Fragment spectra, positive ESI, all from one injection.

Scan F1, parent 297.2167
84.081   100 C5H10N+
129.102   75 C6H13N2O+
81.070   74 C6H9+
297.216   66 precursor
123.117   51 C9H15+
147.113   23 C6H15N2O2+
130.086   21 C6H12NO2+
67.055   21 C5H7+
279.206   16 C16H27N2O2+ (loss of H2O)
261.196   13 C16H25N2O+ (loss of 2 H2O)
234.185   10 C15H24NO+ (loss of CH5NO2)
87.044   6
153.091   4
93.070   3 C7H9+
109.065   3
280.186   3
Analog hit: FA 8:2 amide of lysine | [M+H]+ | delta +28.0313 | +C2H4. Ion C16H29N2O3+, neutral C16H28N2O3. Suggests C2H4 more (chain two carbons longer, or two methyls). The scaffold is a hypothesis. It comes off at 2.3 min.

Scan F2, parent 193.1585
135.117   100 C10H15+ (loss of C3H6O)
193.158   55 precursor
109.101   48 C8H13+ (loss of C5H8O)
119.086   46 C9H11+ (loss of C4H10O)
175.148   44 C13H19+ (loss of H2O)
133.101   33 C10H13+ (loss of C3H8O)
95.085   29 C7H11+ (loss of C6H10O)
107.085   26 C8H11+ (loss of C5H10O)
121.101   21 C9H13+ (loss of C4H8O)
123.080   19 C8H11O+ (loss of C5H10)
137.096   17 C9H13O+ (loss of C4H8)
149.133   14 C11H17+ (loss of C2H4O)
105.070   14 C8H9+ (loss of C5H12O)
81.070   12 C6H9+
83.049   11 C5H7O+
93.070   10 C7H9+
161.060   10
69.070   9 C5H9+
109.065   8 C7H9O+ (loss of C6H12)
151.148   8 C11H19+ (loss of C2H2O)
133.065   8
151.112   7 C10H15O+ (loss of C3H6)
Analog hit: 12-Hydroxy lauric acid | O=C(O)CCCCCCCCCCCO | [M+H-2H2O]+ | delta +12.0000 | +C. That gives C13H21O+. Treat the relationship as a lead only. It comes off at 2.3 min.

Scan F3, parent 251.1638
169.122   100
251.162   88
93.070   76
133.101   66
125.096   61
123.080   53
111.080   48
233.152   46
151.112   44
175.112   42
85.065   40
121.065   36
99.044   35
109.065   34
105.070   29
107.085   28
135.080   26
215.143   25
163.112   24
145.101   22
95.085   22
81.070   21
No annotation. It comes off at 2.3 min.

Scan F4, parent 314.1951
81.070   100 C6H9+
107.049   79 C7H7O+
75.044   69 C3H7O2+
59.050   47 C3H7O+
133.065   37 C9H9O+
165.091   32 C10H13O2+
137.096   23 C9H13O+
314.197   22 precursor
86.096   22 C5H12N+
149.060   21 C9H9O2+
151.039   21 C8H7O3+
79.054   20 C6H7+
109.101   20 C8H13+
245.069   17
125.060   14 C7H9O2+
191.107   12
71.049   11 C4H7O+
127.112   11 C8H15O+
277.179   10
296.187   10 C16H26NO4+ (loss of H2O)
119.085   9 C9H11+
155.107   9 C9H15O2+
Best ion formula, uncertain: C16H28NO5+. Estimated probability 0.81. It comes off at 2.3 min.

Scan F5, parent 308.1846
121.065   100 C8H9O+
194.081   33 C10H12NO3+
148.076   26 C9H10NO+
245.069   16
137.046   9
263.080   7
308.186   7 precursor
122.068   4
93.070   4 C7H9+
227.059   3
71.086   3
99.080   3
Ion C17H26NO4+, likely [M+H]+ of C17H25NO4; structure open. Class: Carboxylic acids and derivatives. Estimated probability 0.95. It comes off at 2.3 min.
Possible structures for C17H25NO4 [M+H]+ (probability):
CCCCCC(=O)CC(NCCc1ccc(O)cc1)C(=O)O (in silico) (0.17)
none of these (0.83)

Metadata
Source given for the study: environmental samples
Instrument: Q Exactive
Preparation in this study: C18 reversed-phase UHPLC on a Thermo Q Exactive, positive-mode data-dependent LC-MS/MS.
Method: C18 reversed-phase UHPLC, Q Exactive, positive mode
Dataset: EMP 500 Metabolomics
Keywords: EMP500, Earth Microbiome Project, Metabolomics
